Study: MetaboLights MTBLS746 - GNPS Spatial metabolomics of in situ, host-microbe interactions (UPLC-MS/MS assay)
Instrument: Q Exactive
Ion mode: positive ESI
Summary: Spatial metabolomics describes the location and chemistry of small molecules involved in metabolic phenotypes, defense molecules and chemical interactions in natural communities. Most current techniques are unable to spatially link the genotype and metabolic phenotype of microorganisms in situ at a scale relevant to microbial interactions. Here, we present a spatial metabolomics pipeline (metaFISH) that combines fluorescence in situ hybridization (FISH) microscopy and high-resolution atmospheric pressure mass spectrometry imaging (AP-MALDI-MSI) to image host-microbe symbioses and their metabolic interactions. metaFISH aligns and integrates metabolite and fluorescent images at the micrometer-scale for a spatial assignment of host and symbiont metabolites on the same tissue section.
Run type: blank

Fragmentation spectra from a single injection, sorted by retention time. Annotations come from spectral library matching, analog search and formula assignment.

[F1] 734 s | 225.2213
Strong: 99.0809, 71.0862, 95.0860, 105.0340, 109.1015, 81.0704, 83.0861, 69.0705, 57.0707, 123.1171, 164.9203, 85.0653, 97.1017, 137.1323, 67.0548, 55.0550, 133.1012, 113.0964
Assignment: Ion formula C15H29O+; adduct and structure open.
Annotated peaks: 55.0550 C4H7+; 57.0707 C4H9+; 67.0548 C5H7+; 69.0705 C5H9+; 71.0862 C5H11+; 81.0704 C6H9+; 83.0861 C6H11+; 85.0653 C5H9O+; 95.0860 C7H11+; 97.1017 C7H13+; 99.0809 C6H11O+; 109.1015 C8H13+; 113.0964 C7H13O+; 123.1171 C9H15+; 137.1323 C10H17+

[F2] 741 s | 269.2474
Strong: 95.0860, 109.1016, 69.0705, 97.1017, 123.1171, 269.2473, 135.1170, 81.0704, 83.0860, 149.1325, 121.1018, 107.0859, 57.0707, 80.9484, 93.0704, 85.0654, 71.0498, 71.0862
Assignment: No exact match. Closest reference: FA 18:1 ([M+H]+ 283.2632), shifted by -14.0157 (-CH2). So [M+H]+ of C17H32O2. Likely change: one CH2 fewer (demethylated form or lower homolog). The formula is firmer than the structure.
Annotated peaks: 57.0707 C4H9+; 69.0705 C5H9+; 71.0498 C4H7O+; 71.0862 C5H11+; 81.0704 C6H9+; 83.0860 C6H11+; 85.0654 C5H9O+; 93.0704 C7H9+; 95.0860 C7H11+; 97.1017 C7H13+; 107.0859 C8H11+; 109.1016 C8H13+; 121.1018 C9H13+; 123.1171 C9H15+; 135.1170 C10H15+; 269.2473 precursor

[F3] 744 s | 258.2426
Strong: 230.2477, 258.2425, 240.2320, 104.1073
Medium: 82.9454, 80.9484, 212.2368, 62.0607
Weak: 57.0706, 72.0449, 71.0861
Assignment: Ion C15H32NO2+, likely [M+H]+ of C15H31NO2; structure open.
Annotated peaks: 62.0607 C2H8NO+; 104.1073 C5H14NO+; 230.2477 C14H32NO+; 240.2320 C15H30NO+; 258.2425 precursor
Chance of each structure for C15H31NO2 [M+H]+: CCCCCCCCCCCCN(C=O)CCO (in silico), p=20%; not listed, p=80%

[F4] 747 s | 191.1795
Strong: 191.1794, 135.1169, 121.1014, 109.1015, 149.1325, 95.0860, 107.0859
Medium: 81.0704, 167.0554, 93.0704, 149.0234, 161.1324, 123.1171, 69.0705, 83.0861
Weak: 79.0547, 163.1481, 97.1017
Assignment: Ion formula C14H23+; adduct and structure open.
Annotated peaks: 69.0705 C5H9+; 79.0547 C6H7+; 81.0704 C6H9+; 83.0861 C6H11+; 93.0704 C7H9+; 95.0860 C7H11+; 97.1017 C7H13+; 107.0859 C8H11+; 109.1015 C8H13+; 121.1014 C9H13+; 123.1171 C9H15+; 135.1169 C10H15+; 149.1325 C11H17+; 161.1324 C12H17+; 163.1481 C12H19+; 191.1794 precursor

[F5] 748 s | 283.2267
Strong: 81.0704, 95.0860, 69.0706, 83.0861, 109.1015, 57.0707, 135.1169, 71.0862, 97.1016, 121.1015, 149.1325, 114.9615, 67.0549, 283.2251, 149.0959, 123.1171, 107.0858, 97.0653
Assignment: Ion formula C17H31O3+; adduct and structure open.
Annotated peaks: 57.0707 C4H9+; 67.0549 C5H7+; 69.0706 C5H9+; 71.0862 C5H11+; 81.0704 C6H9+; 83.0861 C6H11+; 95.0860 C7H11+; 97.0653 C6H9O+; 97.1016 C7H13+; 107.0858 C8H11+; 109.1015 C8H13+; 121.1015 C9H13+; 123.1171 C9H15+; 135.1169 C10H15+; 149.0959 C10H13O+; 149.1325 C11H17+; 283.2251 precursor

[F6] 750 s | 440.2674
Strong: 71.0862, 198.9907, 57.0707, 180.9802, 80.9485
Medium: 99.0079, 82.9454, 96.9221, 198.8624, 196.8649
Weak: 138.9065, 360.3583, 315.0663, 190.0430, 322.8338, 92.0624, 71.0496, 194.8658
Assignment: C20H38O7S, [M+NH4]+: Docusate or an isomer (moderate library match). CCCCC(CC)COC(=O)CC(C(=O)OCC(CC)CCCC)S(=O)(=O)O.
Annotated peaks: 57.0707 C4H9+; 71.0862 C5H11+; 99.0079 C4H3O3+; 180.9802 C4H5O6S+; 198.9907 C4H7O7S+

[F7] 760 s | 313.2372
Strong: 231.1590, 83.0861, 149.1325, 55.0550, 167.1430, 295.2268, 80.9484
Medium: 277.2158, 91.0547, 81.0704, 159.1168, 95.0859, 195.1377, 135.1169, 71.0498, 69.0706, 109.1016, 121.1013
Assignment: Ion formula C18H33O4+; adduct and structure open.
Annotated peaks: 55.0550 C4H7+; 69.0706 C5H9+; 71.0498 C4H7O+; 81.0704 C6H9+; 83.0861 C6H11+; 91.0547 C7H7+; 95.0859 C7H11+; 109.1016 C8H13+; 121.1013 C9H13+; 135.1169 C10H15+; 149.1325 C11H17+; 159.1168 C12H15+; 167.1430 C11H19O+; 195.1377 C12H19O2+; 231.1590 C12H23O4+; 277.2158 C18H29O2+; 295.2268 C18H31O3+

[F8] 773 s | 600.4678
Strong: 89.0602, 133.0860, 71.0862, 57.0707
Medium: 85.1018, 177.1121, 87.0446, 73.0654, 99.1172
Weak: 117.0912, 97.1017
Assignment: [M+NH4]+ of Polidocanol (C30H62O10); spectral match. CCCCCCCCCCCCOCCOCCOCCOCCOCCOCCOCCOCCOCCO Chain isomers are possible. (Organic oxygen compounds / Organooxygen compounds).
Annotated peaks: 57.0707 C4H9+; 71.0862 C5H11+; 73.0654 C4H9O+; 85.1018 C6H13+; 87.0446 C4H7O2+; 89.0602 C4H9O2+; 97.1017 C7H13+; 99.1172 C7H15+; 117.0912 C6H13O2+; 133.0860 C6H13O3+; 177.1121 C8H17O4+

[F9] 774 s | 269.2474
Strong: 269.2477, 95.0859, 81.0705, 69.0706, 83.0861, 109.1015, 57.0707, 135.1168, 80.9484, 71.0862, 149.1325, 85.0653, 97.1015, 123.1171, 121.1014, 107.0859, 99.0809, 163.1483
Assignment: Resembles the [M+H]+ spectrum of FA 18:1 (m/z 283.2632); the precursor differs by -CH2. Ion C17H33O2+, neutral C17H32O2. Reads as one CH2 fewer (demethylated form or lower homolog). The formula is firmer than the structure.
Annotated peaks: 57.0707 C4H9+; 69.0706 C5H9+; 71.0862 C5H11+; 81.0705 C6H9+; 83.0861 C6H11+; 85.0653 C5H9O+; 95.0859 C7H11+; 97.1015 C7H13+; 99.0809 C6H11O+; 107.0859 C8H11+; 109.1015 C8H13+; 121.1014 C9H13+; 123.1171 C9H15+; 135.1168 C10H15+; 269.2477 precursor

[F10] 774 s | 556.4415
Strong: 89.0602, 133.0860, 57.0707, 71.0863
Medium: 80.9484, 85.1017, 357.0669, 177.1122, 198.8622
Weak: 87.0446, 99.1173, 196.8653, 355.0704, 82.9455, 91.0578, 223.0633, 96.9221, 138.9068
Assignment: Ion C28H62NO9+, likely [M+NH4]+ of C28H58O9; structure open.
Annotated peaks: 57.0707 C4H9+; 71.0863 C5H11+; 85.1017 C6H13+; 89.0602 C4H9O2+; 133.0860 C6H13O3+; 177.1122 C8H17O4+
Chance of each structure for C28H58O9 [M+NH4]+: Octaethylene glycol monododecyl ether, CCCCCCCCCCCCOCCOCCOCCOCCOCCOCCOCCOCCO, p=56%; not listed, p=44%

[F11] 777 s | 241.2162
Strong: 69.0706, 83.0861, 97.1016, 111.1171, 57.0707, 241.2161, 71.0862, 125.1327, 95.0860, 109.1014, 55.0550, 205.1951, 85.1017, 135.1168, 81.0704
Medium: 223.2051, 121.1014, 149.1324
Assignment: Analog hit: FA 14:1 | [M+H]+ | delta +14.0157 | +CH2. That gives C15H28O2 ([M+H]+). Suggests one more CH2 (methylated form or homolog). The link is tentative.
Annotated peaks: 55.0550 C4H7+; 57.0707 C4H9+; 69.0706 C5H9+; 71.0862 C5H11+; 81.0704 C6H9+; 83.0861 C6H11+; 85.1017 C6H13+; 95.0860 C7H11+; 97.1016 C7H13+; 109.1014 C8H13+; 111.1171 C8H15+; 121.1014 C9H13+; 125.1327 C9H17+; 205.1951 C15H25+; 241.2161 precursor

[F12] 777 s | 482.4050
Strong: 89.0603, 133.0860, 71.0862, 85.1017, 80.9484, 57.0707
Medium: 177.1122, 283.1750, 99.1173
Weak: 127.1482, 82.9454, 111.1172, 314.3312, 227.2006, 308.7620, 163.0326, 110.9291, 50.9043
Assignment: Ion C25H56NO7+, likely [M+NH4]+ of C25H52O7; structure open.
Annotated peaks: 57.0707 C4H9+; 71.0862 C5H11+; 85.1017 C6H13+; 99.1173 C7H15+; 127.1482 C9H19+; 283.1750 C12H27O7+
Chance of each structure for C25H52O7 [M+NH4]+: CCCCCCCCCCCCCOCCOCCOCCOCCOCCOCCO, p=30%; CC(C)CCCCCCCCCCOCCOCCOCCOCCOCCOCCO, p=11%; not listed, p=59%

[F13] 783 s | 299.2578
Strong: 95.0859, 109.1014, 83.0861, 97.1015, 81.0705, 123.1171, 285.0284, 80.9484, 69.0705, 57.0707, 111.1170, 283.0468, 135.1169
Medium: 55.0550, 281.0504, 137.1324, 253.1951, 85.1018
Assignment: Ion formula C18H35O3+; adduct and structure open.
Annotated peaks: 55.0550 C4H7+; 57.0707 C4H9+; 69.0705 C5H9+; 81.0705 C6H9+; 83.0861 C6H11+; 85.1018 C6H13+; 95.0859 C7H11+; 97.1015 C7H13+; 109.1014 C8H13+; 111.1170 C8H15+; 123.1171 C9H15+; 135.1169 C10H15+; 137.1324 C10H17+

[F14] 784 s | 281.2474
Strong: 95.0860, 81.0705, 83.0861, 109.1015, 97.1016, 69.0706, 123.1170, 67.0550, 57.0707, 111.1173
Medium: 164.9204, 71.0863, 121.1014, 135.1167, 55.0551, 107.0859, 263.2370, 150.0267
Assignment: Ion formula C18H33O2+; adduct and structure open.
Annotated peaks: 55.0551 C4H7+; 57.0707 C4H9+; 67.0550 C5H7+; 69.0706 C5H9+; 71.0863 C5H11+; 81.0705 C6H9+; 83.0861 C6H11+; 95.0860 C7H11+; 97.1016 C7H13+; 107.0859 C8H11+; 109.1015 C8H13+; 111.1173 C8H15+; 121.1014 C9H13+; 123.1170 C9H15+; 135.1167 C10H15+; 263.2370 C18H31O+

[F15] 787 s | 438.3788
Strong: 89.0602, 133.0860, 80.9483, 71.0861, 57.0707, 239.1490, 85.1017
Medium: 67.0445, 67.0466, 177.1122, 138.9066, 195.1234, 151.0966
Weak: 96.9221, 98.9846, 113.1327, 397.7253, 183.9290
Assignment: Ion C23H52NO6+, likely [M+NH4]+ of C23H48O6; structure open.
Annotated peaks: 57.0707 C4H9+; 71.0861 C5H11+; 85.1017 C6H13+; 151.0966 C6H15O4+; 195.1234 C8H19O5+; 239.1490 C10H23O6+
Chance of each structure for C23H48O6 [M+NH4]+: 2-[2-[2-[2-(2-tridecoxyethoxy)ethoxy]ethoxy]ethoxy]ethanol, CCCCCCCCCCCCCOCCOCCOCCOCCOCCO, p=30%; not listed, p=70%

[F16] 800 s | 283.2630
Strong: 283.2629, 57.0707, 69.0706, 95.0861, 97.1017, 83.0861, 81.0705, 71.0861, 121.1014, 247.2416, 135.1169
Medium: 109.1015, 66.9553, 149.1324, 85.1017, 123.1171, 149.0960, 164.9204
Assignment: Ion C18H35O2+, likely [M+H]+ of C18H34O2; structure open.
Annotated peaks: 57.0707 C4H9+; 69.0706 C5H9+; 71.0861 C5H11+; 81.0705 C6H9+; 83.0861 C6H11+; 85.1017 C6H13+; 95.0861 C7H11+; 97.1017 C7H13+; 109.1015 C8H13+; 121.1014 C9H13+; 123.1171 C9H15+; 135.1169 C10H15+; 149.1324 C11H17+; 247.2416 C18H31+; 283.2629 precursor

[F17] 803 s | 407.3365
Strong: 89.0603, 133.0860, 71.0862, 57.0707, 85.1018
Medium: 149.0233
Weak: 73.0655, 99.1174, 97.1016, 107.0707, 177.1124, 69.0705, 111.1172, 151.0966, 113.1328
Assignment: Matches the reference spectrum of Laureth-5. Formula C22H46O6, ion [M+H]+, structure CCCCCCCCCCCCOCCOCCOCCOCCOCCO. Chain isomers are possible.
Annotated peaks: 57.0707 C4H9+; 69.0705 C5H9+; 71.0862 C5H11+; 73.0655 C4H9O+; 85.1018 C6H13+; 97.1016 C7H13+; 99.1174 C7H15+; 111.1172 C8H15+; 113.1328 C8H17+; 151.0966 C6H15O4+

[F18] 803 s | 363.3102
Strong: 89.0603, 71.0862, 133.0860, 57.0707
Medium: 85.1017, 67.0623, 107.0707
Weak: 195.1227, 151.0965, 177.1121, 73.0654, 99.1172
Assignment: C20H42O5, [M+H]+: 3,6,9,12-Tetraoxatetracosan-1-ol or an isomer (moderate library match). CCCCCCCCCCCCOCCOCCOCCOCCO Chain isomers are possible.
Annotated peaks: 57.0707 C4H9+; 71.0862 C5H11+; 73.0654 C4H9O+; 85.1017 C6H13+; 99.1172 C7H15+; 107.0707 C4H11O3+; 151.0965 C6H15O4+; 195.1227 C8H19O5+

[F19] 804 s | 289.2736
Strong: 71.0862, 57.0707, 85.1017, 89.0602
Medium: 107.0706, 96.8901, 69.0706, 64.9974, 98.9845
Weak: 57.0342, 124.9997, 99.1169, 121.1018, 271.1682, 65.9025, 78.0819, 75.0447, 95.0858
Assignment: Ion C17H37O3+, likely [M+H]+ of C17H36O3; structure open. Class: Organooxygen compounds.
Annotated peaks: 57.0342 C3H5O+; 57.0707 C4H9+; 69.0706 C5H9+; 71.0862 C5H11+; 85.1017 C6H13+; 99.1169 C7H15+; 107.0706 C4H11O3+
Chance of each structure for C17H36O3 [M+H]+: 2-(2-tridecoxyethoxy)ethanol, CCCCCCCCCCCCCOCCOCCO, p=27%; not listed, p=73%

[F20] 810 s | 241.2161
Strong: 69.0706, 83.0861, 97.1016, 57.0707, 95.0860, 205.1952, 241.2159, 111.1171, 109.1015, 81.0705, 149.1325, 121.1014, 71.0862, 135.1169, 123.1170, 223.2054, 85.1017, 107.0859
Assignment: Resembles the [M+H-H2O]+ spectrum of 16-hydroxypalmitic acid (O=C(O)CCCCCCCCCCCCCCCO, m/z 255.2319); the precursor differs by -CH2. That gives C15H29O2+.
Annotated peaks: 57.0707 C4H9+; 69.0706 C5H9+; 71.0862 C5H11+; 81.0705 C6H9+; 83.0861 C6H11+; 85.1017 C6H13+; 95.0860 C7H11+; 97.1016 C7H13+; 107.0859 C8H11+; 109.1015 C8H13+; 111.1171 C8H15+; 121.1014 C9H13+; 123.1170 C9H15+; 205.1952 C15H25+; 223.2054 C15H27O+; 241.2159 precursor

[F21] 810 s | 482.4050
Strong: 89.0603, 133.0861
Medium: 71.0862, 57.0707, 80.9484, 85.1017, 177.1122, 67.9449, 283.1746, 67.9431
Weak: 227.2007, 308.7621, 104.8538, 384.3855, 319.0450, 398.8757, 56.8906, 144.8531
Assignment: Ion C25H56NO7+, likely [M+NH4]+ of C25H52O7; structure open. Class: Organooxygen compounds.
Annotated peaks: 57.0707 C4H9+; 71.0862 C5H11+; 85.1017 C6H13+
Chance of each structure for C25H52O7 [M+NH4]+: CCCCCCCCCCCCCOCCOCCOCCOCCOCCOCCO, p=30%; CC(C)CCCCCCCCCCOCCOCCOCCOCCOCCOCCO, p=11%; not listed, p=59%

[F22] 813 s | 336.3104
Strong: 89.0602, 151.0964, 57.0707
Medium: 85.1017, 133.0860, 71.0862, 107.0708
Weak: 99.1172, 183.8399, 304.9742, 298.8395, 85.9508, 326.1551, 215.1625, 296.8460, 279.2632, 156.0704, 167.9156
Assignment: Triethylene Glycol Monododecyl Ether, CCCCCCCCCCCCOCCOCCOCCO or a close isomer (C18H38O4, [M+NH4]+). Class: Organooxygen compounds.
Annotated peaks: 57.0707 C4H9+; 71.0862 C5H11+; 85.1017 C6H13+; 107.0708 C4H11O3+; 151.0964 C6H15O4+
Chance of each structure for C18H38O4 [M+NH4]+: Triethylene Glycol Monododecyl Ether, CCCCCCCCCCCCOCCOCCOCCO, p=46%; 2-[2-[2-(10-methylundecoxy)ethoxy]ethoxy]ethanol, CC(C)CCCCCCCCCOCCOCCOCCO, p=3%; not listed, p=51%

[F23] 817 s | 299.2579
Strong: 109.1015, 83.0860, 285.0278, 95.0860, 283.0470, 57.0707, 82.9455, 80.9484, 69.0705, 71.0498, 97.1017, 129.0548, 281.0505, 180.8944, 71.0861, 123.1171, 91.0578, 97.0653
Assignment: Ion formula C18H35O3+; adduct and structure open.
Annotated peaks: 57.0707 C4H9+; 69.0705 C5H9+; 71.0498 C4H7O+; 71.0861 C5H11+; 83.0860 C6H11+; 95.0860 C7H11+; 97.0653 C6H9O+; 97.1017 C7H13+; 109.1015 C8H13+; 123.1171 C9H15+; 129.0548 C6H9O3+
Chance of each structure: FA 18:1+1O, CCCCCCCCC1OC1CCCCCCCC(=O)O as [M+H]+, p=22%; 10-Oxooctadecanoic acid, CCCCCCCCC(=O)CCCCCCCCC(=O)O as [M+H]+, p=6%; 9,10-Dihydroxystearic acid, CCCCCCCCC(O)C(O)CCCCCCCC(=O)O as [M+H-H2O]+, p=3%; not listed, p=69%

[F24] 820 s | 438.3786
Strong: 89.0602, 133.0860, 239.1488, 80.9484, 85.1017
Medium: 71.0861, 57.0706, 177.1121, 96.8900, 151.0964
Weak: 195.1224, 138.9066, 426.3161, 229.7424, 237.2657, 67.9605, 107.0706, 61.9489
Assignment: Ion C23H52NO6+, likely [M+NH4]+ of C23H48O6; structure open. Class: Organooxygen compounds.
Annotated peaks: 57.0706 C4H9+; 71.0861 C5H11+; 85.1017 C6H13+; 151.0964 C6H15O4+; 195.1224 C8H19O5+; 239.1488 C10H23O6+
Chance of each structure for C23H48O6 [M+NH4]+: 2-[2-[2-[2-(2-tridecoxyethoxy)ethoxy]ethoxy]ethoxy]ethanol, CCCCCCCCCCCCCOCCOCCOCCOCCOCCO, p=30%; not listed, p=70%

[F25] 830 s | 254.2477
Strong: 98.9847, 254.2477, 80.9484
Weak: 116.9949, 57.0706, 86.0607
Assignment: No annotation.

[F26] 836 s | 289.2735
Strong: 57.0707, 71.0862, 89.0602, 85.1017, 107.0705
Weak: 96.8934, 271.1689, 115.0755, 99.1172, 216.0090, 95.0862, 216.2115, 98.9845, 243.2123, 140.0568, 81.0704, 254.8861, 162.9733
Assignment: Ion C17H37O3+, likely [M+H]+ of C17H36O3; structure open. Class: Organooxygen compounds.
Annotated peaks: 57.0707 C4H9+; 71.0862 C5H11+; 85.1017 C6H13+; 107.0705 C4H11O3+
Chance of each structure for C17H36O3 [M+H]+: 2-(2-tridecoxyethoxy)ethanol, CCCCCCCCCCCCCOCCOCCO, p=27%; not listed, p=73%

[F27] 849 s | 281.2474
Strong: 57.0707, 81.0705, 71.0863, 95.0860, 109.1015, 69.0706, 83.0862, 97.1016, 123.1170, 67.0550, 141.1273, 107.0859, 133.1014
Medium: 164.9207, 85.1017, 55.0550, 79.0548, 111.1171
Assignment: Ion formula C18H33O2+; adduct and structure open. Class: Fatty Acyls.
Annotated peaks: 55.0550 C4H7+; 57.0707 C4H9+; 67.0550 C5H7+; 69.0706 C5H9+; 71.0863 C5H11+; 79.0548 C6H7+; 81.0705 C6H9+; 83.0862 C6H11+; 85.1017 C6H13+; 95.0860 C7H11+; 97.1016 C7H13+; 107.0859 C8H11+; 109.1015 C8H13+; 111.1171 C8H15+; 123.1170 C9H15+; 133.1014 C10H13+; 141.1273 C9H17O+

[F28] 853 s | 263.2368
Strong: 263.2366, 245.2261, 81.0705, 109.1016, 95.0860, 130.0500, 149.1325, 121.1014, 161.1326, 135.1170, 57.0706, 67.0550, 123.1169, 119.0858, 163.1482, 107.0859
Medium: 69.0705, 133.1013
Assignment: Ion formula C18H31O+; adduct and structure open. Class: Fatty Acyls.
Annotated peaks: 57.0706 C4H9+; 67.0550 C5H7+; 69.0705 C5H9+; 81.0705 C6H9+; 95.0860 C7H11+; 107.0859 C8H11+; 109.1016 C8H13+; 119.0858 C9H11+; 121.1014 C9H13+; 123.1169 C9H15+; 133.1013 C10H13+; 135.1170 C10H15+; 149.1325 C11H17+; 161.1326 C12H17+; 163.1482 C12H19+; 245.2261 C18H29+; 263.2366 precursor

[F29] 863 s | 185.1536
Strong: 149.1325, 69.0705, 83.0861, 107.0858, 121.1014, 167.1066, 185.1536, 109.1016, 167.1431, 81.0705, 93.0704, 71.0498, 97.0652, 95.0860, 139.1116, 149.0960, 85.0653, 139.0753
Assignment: Ion C11H21O2+, likely [M+H]+ of C11H20O2; structure open.
Annotated peaks: 69.0705 C5H9+; 71.0498 C4H7O+; 81.0705 C6H9+; 83.0861 C6H11+; 85.0653 C5H9O+; 93.0704 C7H9+; 95.0860 C7H11+; 97.0652 C6H9O+; 107.0858 C8H11+; 109.1016 C8H13+; 121.1014 C9H13+; 139.1116 C9H15O+; 149.1325 C11H17+; 167.1431 C11H19O+; 185.1536 precursor
